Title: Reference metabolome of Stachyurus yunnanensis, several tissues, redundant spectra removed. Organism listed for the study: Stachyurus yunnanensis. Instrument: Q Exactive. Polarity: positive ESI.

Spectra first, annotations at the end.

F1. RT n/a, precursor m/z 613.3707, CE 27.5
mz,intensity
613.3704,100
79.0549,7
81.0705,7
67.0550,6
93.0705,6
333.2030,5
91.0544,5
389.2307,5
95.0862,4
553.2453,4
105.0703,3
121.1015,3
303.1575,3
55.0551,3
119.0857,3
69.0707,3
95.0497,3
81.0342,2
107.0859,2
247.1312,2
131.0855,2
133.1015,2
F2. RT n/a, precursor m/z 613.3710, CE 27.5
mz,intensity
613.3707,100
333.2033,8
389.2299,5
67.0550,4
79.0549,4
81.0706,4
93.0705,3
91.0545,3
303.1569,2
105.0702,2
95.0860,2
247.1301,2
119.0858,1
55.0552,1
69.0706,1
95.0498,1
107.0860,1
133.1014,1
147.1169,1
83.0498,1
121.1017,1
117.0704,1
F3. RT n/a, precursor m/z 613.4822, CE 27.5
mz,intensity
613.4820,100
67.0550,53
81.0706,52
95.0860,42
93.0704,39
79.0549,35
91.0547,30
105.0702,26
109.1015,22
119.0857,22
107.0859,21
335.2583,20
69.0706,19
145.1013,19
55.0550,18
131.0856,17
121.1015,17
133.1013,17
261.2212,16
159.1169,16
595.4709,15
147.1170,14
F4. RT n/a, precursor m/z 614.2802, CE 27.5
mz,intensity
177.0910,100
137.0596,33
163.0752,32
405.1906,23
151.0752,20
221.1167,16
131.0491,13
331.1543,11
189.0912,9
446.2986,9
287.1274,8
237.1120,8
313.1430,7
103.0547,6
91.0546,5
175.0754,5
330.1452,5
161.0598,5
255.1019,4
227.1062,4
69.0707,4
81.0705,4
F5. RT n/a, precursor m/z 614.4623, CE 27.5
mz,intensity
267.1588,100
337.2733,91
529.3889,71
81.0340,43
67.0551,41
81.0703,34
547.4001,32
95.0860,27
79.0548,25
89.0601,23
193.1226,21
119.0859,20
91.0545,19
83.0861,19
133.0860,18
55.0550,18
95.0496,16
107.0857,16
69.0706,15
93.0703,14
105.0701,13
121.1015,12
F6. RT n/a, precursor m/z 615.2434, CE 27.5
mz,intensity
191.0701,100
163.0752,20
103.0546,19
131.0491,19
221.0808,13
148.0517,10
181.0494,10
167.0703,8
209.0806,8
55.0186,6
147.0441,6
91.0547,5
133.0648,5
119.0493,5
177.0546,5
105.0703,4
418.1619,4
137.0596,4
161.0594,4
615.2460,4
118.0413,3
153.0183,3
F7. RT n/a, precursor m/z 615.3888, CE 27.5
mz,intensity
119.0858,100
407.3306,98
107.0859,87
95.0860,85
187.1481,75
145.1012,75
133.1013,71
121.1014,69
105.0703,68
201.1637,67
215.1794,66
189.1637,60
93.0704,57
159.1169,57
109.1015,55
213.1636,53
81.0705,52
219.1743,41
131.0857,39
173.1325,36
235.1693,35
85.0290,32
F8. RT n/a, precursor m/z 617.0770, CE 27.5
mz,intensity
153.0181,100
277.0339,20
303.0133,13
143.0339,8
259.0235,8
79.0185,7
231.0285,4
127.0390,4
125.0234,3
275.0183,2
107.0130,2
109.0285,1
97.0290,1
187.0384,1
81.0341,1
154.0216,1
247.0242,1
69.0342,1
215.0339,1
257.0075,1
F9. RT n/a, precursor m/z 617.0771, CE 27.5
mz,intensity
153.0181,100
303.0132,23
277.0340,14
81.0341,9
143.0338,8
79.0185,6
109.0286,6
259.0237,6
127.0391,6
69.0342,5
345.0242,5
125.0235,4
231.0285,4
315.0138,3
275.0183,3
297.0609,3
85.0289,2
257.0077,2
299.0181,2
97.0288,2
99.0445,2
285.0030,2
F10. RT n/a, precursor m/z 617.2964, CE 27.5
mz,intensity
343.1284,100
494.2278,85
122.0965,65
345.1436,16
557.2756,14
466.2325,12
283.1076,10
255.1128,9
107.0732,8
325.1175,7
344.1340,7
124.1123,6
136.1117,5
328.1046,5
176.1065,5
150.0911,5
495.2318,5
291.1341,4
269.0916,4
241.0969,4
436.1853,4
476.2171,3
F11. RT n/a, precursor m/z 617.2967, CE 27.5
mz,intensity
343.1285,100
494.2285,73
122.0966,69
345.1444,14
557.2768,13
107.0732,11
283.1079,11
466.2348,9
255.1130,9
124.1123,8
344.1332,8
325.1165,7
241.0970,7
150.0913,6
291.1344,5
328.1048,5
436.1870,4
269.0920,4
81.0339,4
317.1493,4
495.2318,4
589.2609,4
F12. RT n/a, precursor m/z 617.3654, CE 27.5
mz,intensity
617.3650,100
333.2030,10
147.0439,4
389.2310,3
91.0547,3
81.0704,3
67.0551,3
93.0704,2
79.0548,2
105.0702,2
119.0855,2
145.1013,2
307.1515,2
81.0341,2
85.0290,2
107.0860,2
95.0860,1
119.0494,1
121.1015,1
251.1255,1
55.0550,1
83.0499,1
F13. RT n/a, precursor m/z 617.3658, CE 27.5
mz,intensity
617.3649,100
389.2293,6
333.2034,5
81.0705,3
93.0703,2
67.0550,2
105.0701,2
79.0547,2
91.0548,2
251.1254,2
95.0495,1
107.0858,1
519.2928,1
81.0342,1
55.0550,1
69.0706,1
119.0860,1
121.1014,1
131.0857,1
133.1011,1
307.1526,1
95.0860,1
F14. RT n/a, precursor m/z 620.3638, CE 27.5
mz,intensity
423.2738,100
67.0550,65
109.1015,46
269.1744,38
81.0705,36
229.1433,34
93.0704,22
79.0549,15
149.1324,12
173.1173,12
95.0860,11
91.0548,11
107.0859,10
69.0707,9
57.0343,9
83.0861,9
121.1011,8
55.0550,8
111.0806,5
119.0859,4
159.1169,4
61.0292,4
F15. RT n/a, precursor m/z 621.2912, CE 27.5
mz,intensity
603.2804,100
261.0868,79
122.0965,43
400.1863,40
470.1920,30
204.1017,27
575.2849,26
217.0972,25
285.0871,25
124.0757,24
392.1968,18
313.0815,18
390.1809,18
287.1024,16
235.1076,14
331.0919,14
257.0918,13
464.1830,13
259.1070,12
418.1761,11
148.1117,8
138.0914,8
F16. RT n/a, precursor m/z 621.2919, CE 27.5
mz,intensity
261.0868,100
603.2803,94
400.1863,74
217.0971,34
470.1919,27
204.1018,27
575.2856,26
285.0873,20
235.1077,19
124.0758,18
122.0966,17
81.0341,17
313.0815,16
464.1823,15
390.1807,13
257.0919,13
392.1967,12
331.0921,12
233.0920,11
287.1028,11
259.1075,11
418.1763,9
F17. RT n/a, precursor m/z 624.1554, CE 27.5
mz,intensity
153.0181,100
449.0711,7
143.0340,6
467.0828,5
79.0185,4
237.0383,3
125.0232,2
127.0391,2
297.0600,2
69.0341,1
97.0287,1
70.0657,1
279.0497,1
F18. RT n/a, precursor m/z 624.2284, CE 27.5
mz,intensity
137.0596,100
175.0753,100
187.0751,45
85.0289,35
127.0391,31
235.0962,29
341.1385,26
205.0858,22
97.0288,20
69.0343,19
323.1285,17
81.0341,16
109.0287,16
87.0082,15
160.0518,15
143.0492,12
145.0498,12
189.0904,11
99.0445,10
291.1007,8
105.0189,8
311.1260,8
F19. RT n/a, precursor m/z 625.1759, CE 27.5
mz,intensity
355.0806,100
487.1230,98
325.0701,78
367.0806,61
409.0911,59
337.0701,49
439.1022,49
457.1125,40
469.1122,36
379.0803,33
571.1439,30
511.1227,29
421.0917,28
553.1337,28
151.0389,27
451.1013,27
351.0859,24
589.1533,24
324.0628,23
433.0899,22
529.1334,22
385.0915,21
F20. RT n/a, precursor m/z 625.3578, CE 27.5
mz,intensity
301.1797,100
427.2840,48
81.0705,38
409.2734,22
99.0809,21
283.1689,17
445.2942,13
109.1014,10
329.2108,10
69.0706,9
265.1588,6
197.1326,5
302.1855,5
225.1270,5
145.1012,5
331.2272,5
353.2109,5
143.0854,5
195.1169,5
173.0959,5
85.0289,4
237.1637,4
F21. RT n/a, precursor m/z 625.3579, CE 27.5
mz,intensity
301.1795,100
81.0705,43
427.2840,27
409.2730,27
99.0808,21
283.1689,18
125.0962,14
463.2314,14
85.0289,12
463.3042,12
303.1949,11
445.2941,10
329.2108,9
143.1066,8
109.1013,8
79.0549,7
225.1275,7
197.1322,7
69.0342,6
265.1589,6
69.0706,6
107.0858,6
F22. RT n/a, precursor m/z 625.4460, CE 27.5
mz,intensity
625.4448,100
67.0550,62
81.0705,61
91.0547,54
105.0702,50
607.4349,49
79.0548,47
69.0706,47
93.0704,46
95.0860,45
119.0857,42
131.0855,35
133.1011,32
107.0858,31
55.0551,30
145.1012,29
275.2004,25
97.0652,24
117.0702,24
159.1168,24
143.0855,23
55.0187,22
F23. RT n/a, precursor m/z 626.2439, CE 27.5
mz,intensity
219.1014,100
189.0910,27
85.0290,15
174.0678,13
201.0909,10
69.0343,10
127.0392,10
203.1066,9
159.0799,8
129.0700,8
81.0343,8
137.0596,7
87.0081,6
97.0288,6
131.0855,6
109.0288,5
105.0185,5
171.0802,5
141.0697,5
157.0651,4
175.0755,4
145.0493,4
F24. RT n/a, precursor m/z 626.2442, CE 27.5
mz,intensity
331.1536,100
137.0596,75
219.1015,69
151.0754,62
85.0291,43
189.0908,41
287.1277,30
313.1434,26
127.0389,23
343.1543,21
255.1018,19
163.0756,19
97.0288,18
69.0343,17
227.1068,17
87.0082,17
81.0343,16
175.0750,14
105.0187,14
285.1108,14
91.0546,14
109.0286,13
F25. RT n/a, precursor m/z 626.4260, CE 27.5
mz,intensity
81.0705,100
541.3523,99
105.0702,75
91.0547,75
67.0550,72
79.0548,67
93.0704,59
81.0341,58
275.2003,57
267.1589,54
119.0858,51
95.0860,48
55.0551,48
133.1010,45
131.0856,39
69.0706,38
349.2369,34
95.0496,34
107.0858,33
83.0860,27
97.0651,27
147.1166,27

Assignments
F1 (613.3707): Ion C34H54NaO8+, likely [M+Na]+ of C34H54O8; structure open. Confidence 0.96.
Peak formulas, by exact mass: 55.0551: C4H7+; 67.0550: C5H7+; 69.0707: C5H9+; 79.0549: C6H7+; 81.0342: C5H5O+; 81.0705: C6H9+; 91.0544: C7H7+; 93.0705: C7H9+; 95.0497: C6H7O+; 95.0862: C7H11+; 105.0703: C8H9+; 107.0859: C8H11+; 119.0857: C9H11+; 121.1015: C9H13+; 131.0855: C10H11+; 133.1015: C10H13+; 247.1312: C13H20NaO3+; 303.1575: C16H24NaO4+; 333.2030: C18H30NaO4+; 389.2307: C21H34NaO5+; 613.3704: precursor
F2 (613.3710): Ion C34H54NaO8+, likely [M+Na]+ of C34H54O8; structure open.
Peak formulas, by exact mass: 55.0552: C4H7+; 67.0550: C5H7+; 69.0706: C5H9+; 79.0549: C6H7+; 81.0706: C6H9+; 83.0498: C5H7O+; 91.0545: C7H7+; 93.0705: C7H9+; 95.0498: C6H7O+; 95.0860: C7H11+; 105.0702: C8H9+; 107.0860: C8H11+; 117.0704: C9H9+; 119.0858: C9H11+; 121.1017: C9H13+; 133.1014: C10H13+; 147.1169: C11H15+; 247.1301: C13H20NaO3+; 303.1569: C16H24NaO4+; 333.2033: C18H30NaO4+; 389.2299: C21H34NaO5+; 613.3707: precursor
F3 (613.4822): Ion C39H65O5+, likely [M+H]+ of C39H64O5; structure open. Likely class: Glycerolipids.
Peak formulas, by exact mass: 55.0550: C4H7+; 67.0550: C5H7+; 69.0706: C5H9+; 79.0549: C6H7+; 81.0706: C6H9+; 91.0547: C7H7+; 93.0704: C7H9+; 95.0860: C7H11+; 105.0702: C8H9+; 107.0859: C8H11+; 109.1015: C8H13+; 119.0857: C9H11+; 121.1015: C9H13+; 131.0856: C10H11+; 133.1013: C10H13+; 145.1013: C11H13+; 147.1170: C11H15+; 159.1169: C12H15+; 261.2212: C18H29O+; 335.2583: C21H35O3+; 595.4709: C39H63O4+ loss of H2O; 613.4820: precursor
F4 (614.2802): Ion C29H44NO13+, likely [M+NH4]+ of C29H40O13; structure open.
Peak formulas, by exact mass: 91.0546: C7H7+; 103.0547: C8H7+; 131.0491: C9H7O+; 137.0596: C8H9O2+; 151.0752: C9H11O2+; 161.0598: C10H9O2+; 163.0752: C10H11O2+; 175.0754: C11H11O2+; 177.0910: C11H13O2+; 189.0912: C12H13O2+; 221.1167: C13H17O3+; 237.1120: C13H17O4+; 255.1019: C16H15O3+; 287.1274: C17H19O4+; 313.1430: C19H21O4+; 331.1543: C19H23O5+; 405.1906: C22H29O7+
F5 (614.4623): Ion C34H64NO8+, likely [M+NH4]+ of C34H60O8; structure open. Confidence 0.97.
Peak formulas, by exact mass: 55.0550: C4H7+; 67.0551: C5H7+; 69.0706: C5H9+; 79.0548: C6H7+; 81.0340: C5H5O+; 81.0703: C6H9+; 83.0861: C6H11+; 91.0545: C7H7+; 93.0703: C7H9+; 95.0496: C6H7O+; 95.0860: C7H11+; 105.0701: C8H9+; 107.0857: C8H11+; 119.0859: C9H11+; 121.1015: C9H13+; 193.1226: C12H17O2+; 267.1588: C15H23O4+; 337.2733: C21H37O3+; 529.3889: C33H53O5+ loss of CH11NO3; 547.4001: C33H55O6+ loss of CH9NO2
F6 (615.2434): Ion C32H39O12+, likely [M+H]+ of C32H38O12; structure open. Likely class: Furanoid lignans.
Chance of each structure for C32H38O12 [M+H]+: buddlenol C, COc1cc(C(O)C(CO)Oc2c(OC)cc(C3OCC4C(c5cc(OC)c(O)c(OC)c5)OCC34)cc2OC)ccc1O 18%; none of these 82%
Peak formulas, by exact mass: 55.0186: C3H3O+; 91.0547: C7H7+; 103.0546: C8H7+; 105.0703: C8H9+; 119.0493: C8H7O+; 131.0491: C9H7O+; 133.0648: C9H9O+; 137.0596: C8H9O2+; 147.0441: C9H7O2+; 148.0517: C9H8O2+•; 161.0594: C10H9O2+; 163.0752: C10H11O2+; 167.0703: C9H11O3+; 177.0546: C10H9O3+; 181.0494: C9H9O4+; 191.0701: C11H11O3+; 209.0806: C11H13O4+; 221.0808: C12H13O4+; 615.2460: precursor
F7 (615.3888): The ion is C36H55O8+.
Peak formulas, by exact mass: 81.0705: C6H9+; 85.0290: C4H5O2+; 93.0704: C7H9+; 95.0860: C7H11+; 105.0703: C8H9+; 107.0859: C8H11+; 109.1015: C8H13+; 119.0858: C9H11+; 121.1014: C9H13+; 131.0857: C10H11+; 133.1013: C10H13+; 145.1012: C11H13+; 159.1169: C12H15+; 173.1325: C13H17+; 187.1481: C14H19+; 189.1637: C14H21+; 201.1637: C15H21+; 213.1636: C16H21+; 215.1794: C16H23+; 219.1743: C15H23O+; 235.1693: C15H23O2+; 407.3306: C29H43O+
F8 (617.0770): The ion is C27H21O17+. Likely class: Tannins.
Peak formulas, by exact mass: 79.0185: C5H3O+; 127.0390: C6H7O3+; 143.0339: C6H7O4+; 153.0181: C7H5O4+; 231.0285: C12H7O5+; 259.0235: C13H7O6+; 277.0339: C13H9O7+
F9 (617.0771): Ion C27H21O17+, likely [M+H]+ of C27H20O17; structure open. Likely class: Tannins.
Peak formulas, by exact mass: 69.0342: C4H5O+; 79.0185: C5H3O+; 81.0341: C5H5O+; 109.0286: C6H5O2+; 127.0391: C6H7O3+; 143.0338: C6H7O4+; 153.0181: C7H5O4+; 259.0237: C13H7O6+; 277.0340: C13H9O7+; 345.0242: C16H9O9+
F10 (617.2964): Ion C34H41N4O7+, likely [M+H]+ of C34H40N4O7; structure open. Likely class: Tetrapyrroles and derivatives.
Peak formulas, by exact mass: 122.0965: C8H12N+; 124.1123: C8H14N+; 136.1117: C9H14N+; 150.0911: C9H12NO+; 176.1065: C11H14NO+; 255.1128: C15H15N2O2+; 269.0916: C15H13N2O3+; 283.1076: C16H15N2O3+; 291.1341: C15H19N2O4+; 325.1175: C18H17N2O4+; 343.1284: C18H19N2O5+; 345.1436: C18H21N2O5+; 466.2325: C26H32N3O5+; 494.2278: C27H32N3O6+; 557.2756: C32H37N4O5+ loss of C2H4O2
F11 (617.2967): Ion C34H41N4O7+, likely [M+H]+ of C34H40N4O7; structure open. Likely class: Tetrapyrroles and derivatives. Confidence 0.95.
Peak formulas, by exact mass: 81.0339: C5H5O+; 107.0732: C7H9N+•; 122.0966: C8H12N+; 124.1123: C8H14N+; 150.0913: C9H12NO+; 241.0970: C14H13N2O2+; 255.1130: C15H15N2O2+; 269.0920: C15H13N2O3+; 283.1079: C16H15N2O3+; 291.1344: C15H19N2O4+; 343.1285: C18H19N2O5+; 345.1444: C18H21N2O5+; 436.1870: C24H26N3O5+; 466.2348: C26H32N3O5+; 494.2285: C27H32N3O6+; 557.2768: C32H37N4O5+ loss of C2H4O2
F12 (617.3654): Ion C33H54NaO9+, likely [M+Na]+ of C33H54O9; structure open. Confidence 0.91.
Peak formulas, by exact mass: 55.0550: C4H7+; 67.0551: C5H7+; 79.0548: C6H7+; 81.0341: C5H5O+; 81.0704: C6H9+; 83.0499: C5H7O+; 85.0290: C4H5O2+; 91.0547: C7H7+; 93.0704: C7H9+; 95.0860: C7H11+; 105.0702: C8H9+; 107.0860: C8H11+; 119.0494: C8H7O+; 119.0855: C9H11+; 121.1015: C9H13+; 145.1013: C11H13+; 147.0439: C9H7O2+; 251.1255: C12H20NaO4+; 307.1515: C15H24NaO5+; 333.2030: C18H30NaO4+; 389.2310: C21H34NaO5+; 617.3650: precursor
F13 (617.3658): Ion C33H54NaO9+, likely [M+Na]+ of C33H54O9; structure open.
Peak formulas, by exact mass: 55.0550: C4H7+; 67.0550: C5H7+; 69.0706: C5H9+; 79.0547: C6H7+; 81.0342: C5H5O+; 81.0705: C6H9+; 91.0548: C7H7+; 93.0703: C7H9+; 95.0495: C6H7O+; 95.0860: C7H11+; 105.0701: C8H9+; 107.0858: C8H11+; 119.0860: C9H11+; 121.1014: C9H13+; 131.0857: C10H11+; 133.1011: C10H13+; 251.1254: C12H20NaO4+; 307.1526: C15H24NaO5+; 333.2034: C18H30NaO4+; 389.2293: C21H34NaO5+; 519.2928: C27H44NaO8+ loss of C6H10O; 617.3649: precursor
F14 (620.3638): Ion C30H54NO12+, likely [M+NH4]+ of C30H50O12; structure open.
Peak formulas, by exact mass: 55.0550: C4H7+; 57.0343: C3H5O+; 61.0292: C2H5O2+; 67.0550: C5H7+; 69.0707: C5H9+; 79.0549: C6H7+; 81.0705: C6H9+; 83.0861: C6H11+; 91.0548: C7H7+; 93.0704: C7H9+; 95.0860: C7H11+; 107.0859: C8H11+; 109.1015: C8H13+; 111.0806: C7H11O+; 119.0859: C9H11+; 121.1011: C9H13+; 149.1324: C11H17+; 159.1169: C12H15+; 173.1173: C9H17O3+; 229.1433: C12H21O4+; 269.1744: C15H25O4+; 423.2738: C24H39O6+
F15 (621.2912): Ion C33H41N4O8+, likely [M+H]+ of C33H40N4O8; structure open. Likely class: Tetrapyrroles and derivatives.
Peak formulas, by exact mass: 122.0965: C8H12N+; 124.0757: C7H10NO+; 138.0914: C8H12NO+; 148.1117: C10H14N+; 204.1017: C12H14NO2+; 217.0972: C12H13N2O2+; 235.1076: C12H15N2O3+; 257.0918: C14H13N2O3+; 259.1070: C14H15N2O3+; 261.0868: C13H13N2O4+; 285.0871: C15H13N2O4+; 287.1024: C15H15N2O4+; 313.0815: C16H13N2O5+; 331.0919: C16H15N2O6+; 390.1809: C23H24N3O3+; 392.1968: C23H26N3O3+; 400.1863: C21H26N3O5+; 418.1761: C24H24N3O4+; 464.1830: C25H26N3O6+; 470.1920: C24H28N3O7+; 575.2849: C32H39N4O6+ loss of CH2O2; 603.2804: C33H39N4O7+ loss of H2O
F16 (621.2919): Ion C33H41N4O8+, likely [M+H]+ of C33H40N4O8; structure open. Likely class: Tetrapyrroles and derivatives.
Peak formulas, by exact mass: 81.0341: C5H5O+; 122.0966: C8H12N+; 124.0758: C7H10NO+; 204.1018: C12H14NO2+; 217.0971: C12H13N2O2+; 233.0920: C12H13N2O3+; 235.1077: C12H15N2O3+; 257.0919: C14H13N2O3+; 259.1075: C14H15N2O3+; 261.0868: C13H13N2O4+; 285.0873: C15H13N2O4+; 287.1028: C15H15N2O4+; 313.0815: C16H13N2O5+; 331.0921: C16H15N2O6+; 390.1807: C23H24N3O3+; 392.1967: C23H26N3O3+; 400.1863: C21H26N3O5+; 418.1763: C24H24N3O4+; 464.1823: C25H26N3O6+; 470.1919: C24H28N3O7+; 575.2856: C32H39N4O6+ loss of CH2O2; 603.2803: C33H39N4O7+ loss of H2O
F17 (624.1554): The ion is C27H30NO16+. Likely class: Organooxygen compounds. Confidence 1.00.
Peak formulas, by exact mass: 143.0340: C6H7O4+; 153.0181: C7H5O4+; 449.0711: C20H17O12+; 467.0828: C20H19O13+
F18 (624.2284): Ion C29H38NO14+, likely [M+NH4]+ of C29H34O14; structure open. Likely class: Lignan glycosides.
Chance of each structure for C29H34O14 [M+NH4]+: COc1cc(C2OCC3C(c4ccc(OC5OC(COC(=O)CC(=O)O)C(O)C(O)C5O)c(OC)c4)OCC23)ccc1O (in silico) 15%; none of these 85%
Peak formulas, by exact mass: 69.0343: C4H5O+; 81.0341: C5H5O+; 85.0289: C4H5O2+; 87.0082: C3H3O3+; 97.0288: C5H5O2+; 99.0445: C5H7O2+; 105.0189: C3H5O4+; 109.0287: C6H5O2+; 127.0391: C6H7O3+; 137.0596: C8H9O2+; 143.0492: C10H7O+; 145.0498: C6H9O4+; 160.0518: C10H8O2+•; 175.0753: C11H11O2+; 187.0751: C12H11O2+; 189.0904: C12H13O2+; 205.0858: C12H13O3+; 235.0962: C13H15O4+; 323.1285: C20H19O4+; 341.1385: C20H21O5+
F19 (625.1759): The ion is C28H33O16+. Confidence 1.00.
Peak formulas, by exact mass: 151.0389: C8H7O3+; 324.0628: C18H12O6+•; 325.0701: C18H13O6+; 337.0701: C19H13O6+; 351.0859: C20H15O6+; 355.0806: C19H15O7+; 367.0806: C20H15O7+; 385.0915: C20H17O8+; 457.1125: C23H21O10+; 487.1230: C24H23O11+; 511.1227: C26H23O11+; 529.1334: C26H25O12+ loss of C2H8O4; 553.1337: C28H25O12+ loss of H8O4; 571.1439: C28H27O13+ loss of 3 H2O
F20 (625.3578): Level 2: C33H54O12 | [M+H-H2O]+ | CC(C)(CCC(O)C(C)(O)C1CCC2(O)C3=CC(=O)C4CC(O)C(O)CC4(C)C3CCC12C)OC1OC(CO)C(O)C(O)C1O A positional isomer or stereoisomer could give the same spectrum. (Steroids and steroid derivatives).
Peak formulas, by exact mass: 69.0706: C5H9+; 81.0705: C6H9+; 85.0289: C4H5O2+; 99.0809: C6H11O+; 109.1014: C8H13+; 143.0854: C11H11+; 145.1012: C11H13+; 173.0959: C12H13O+; 195.1169: C15H15+; 197.1326: C15H17+; 225.1270: C16H17O+; 237.1637: C18H21+; 265.1588: C19H21O+; 283.1689: C19H23O2+; 301.1797: C19H25O3+; 329.2108: C21H29O3+; 331.2272: C21H31O3+; 427.2840: C27H39O4+; 445.2942: C27H41O5+
F21 (625.3579): [M+H-H2O]+ of C33H54O12; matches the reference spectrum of C1C(O)C(O)CC2(C)C1C(=O)C=C1C2CCC2(C)C(C(C)(O)C(O)CCC(C)(C)OC3OC(CO)C(O)C(O)C3O)CCC12O. A positional isomer or stereoisomer could give the same spectrum. Compound class: Lipids and lipid-like molecules > Steroids and steroid derivatives.
Peak formulas, by exact mass: 69.0342: C4H5O+; 69.0706: C5H9+; 79.0549: C6H7+; 81.0705: C6H9+; 85.0289: C4H5O2+; 99.0808: C6H11O+; 107.0858: C8H11+; 109.1013: C8H13+; 125.0962: C8H13O+; 143.1066: C8H15O2+; 197.1322: C15H17+; 225.1275: C16H17O+; 265.1589: C19H21O+; 283.1689: C19H23O2+; 301.1795: C19H25O3+; 303.1949: C19H27O3+; 329.2108: C21H29O3+; 427.2840: C27H39O4+; 445.2941: C27H41O5+; 463.3042: C27H43O6+
F22 (625.4460): Tentative composition C39H61O6+. Confidence 0.81.
Peak formulas, by exact mass: 55.0187: C3H3O+; 55.0551: C4H7+; 67.0550: C5H7+; 69.0706: C5H9+; 79.0548: C6H7+; 81.0705: C6H9+; 91.0547: C7H7+; 93.0704: C7H9+; 95.0860: C7H11+; 97.0652: C6H9O+; 105.0702: C8H9+; 107.0858: C8H11+; 117.0702: C9H9+; 119.0857: C9H11+; 131.0855: C10H11+; 133.1011: C10H13+; 143.0855: C11H11+; 145.1012: C11H13+; 159.1168: C12H15+; 275.2004: C18H27O2+; 607.4349: C39H59O5+ loss of H2O; 625.4448: precursor
F23 (626.2439): Ion C29H40NO14+, likely [M+NH4]+ of C29H36O14; structure open. Likely class: Lignan glycosides. Confidence 0.97.
Peak formulas, by exact mass: 69.0343: C4H5O+; 81.0343: C5H5O+; 85.0290: C4H5O2+; 87.0081: C3H3O3+; 97.0288: C5H5O2+; 105.0185: C3H5O4+; 109.0288: C6H5O2+; 127.0392: C6H7O3+; 129.0700: C10H9+; 131.0855: C10H11+; 137.0596: C8H9O2+; 141.0697: C11H9+; 145.0493: C6H9O4+; 157.0651: C11H9O+; 159.0799: C11H11O+; 171.0802: C12H11O+; 174.0678: C11H10O2+•; 175.0755: C11H11O2+; 189.0910: C12H13O2+; 201.0909: C13H13O2+; 203.1066: C13H15O2+; 219.1014: C13H15O3+
F24 (626.2442): Ion C29H40NO14+, likely [M+NH4]+ of C29H36O14; structure open.
Chance of each structure for C29H36O14 [M+NH4]+: COc1cc(C2Oc3c(OC)cc(CCCO)cc3C2COC2OC(COC(=O)CC(=O)O)C(O)C(O)C2O)ccc1O (in silico) 18%; none of these 82%
Peak formulas, by exact mass: 69.0343: C4H5O+; 81.0343: C5H5O+; 85.0291: C4H5O2+; 87.0082: C3H3O3+; 91.0546: C7H7+; 97.0288: C5H5O2+; 105.0187: C3H5O4+; 109.0286: C6H5O2+; 127.0389: C6H7O3+; 137.0596: C8H9O2+; 151.0754: C9H11O2+; 163.0756: C10H11O2+; 175.0750: C11H11O2+; 189.0908: C12H13O2+; 219.1015: C13H15O3+; 227.1068: C15H15O2+; 255.1018: C16H15O3+; 287.1277: C17H19O4+; 313.1434: C19H21O4+; 331.1536: C19H23O5+; 343.1543: C20H23O5+
F25 (626.4260): Tentative composition C34H60NO9+. Confidence 0.84.
Peak formulas, by exact mass: 55.0551: C4H7+; 67.0550: C5H7+; 69.0706: C5H9+; 79.0548: C6H7+; 81.0341: C5H5O+; 81.0705: C6H9+; 83.0860: C6H11+; 91.0547: C7H7+; 93.0704: C7H9+; 95.0496: C6H7O+; 95.0860: C7H11+; 97.0651: C6H9O+; 105.0702: C8H9+; 107.0858: C8H11+; 119.0858: C9H11+; 131.0856: C10H11+; 133.1010: C10H13+; 147.1166: C11H15+; 267.1589: C15H23O4+; 275.2003: C18H27O2+; 349.2369: C21H33O4+; 541.3523: C33H49O6+ loss of CH11NO3
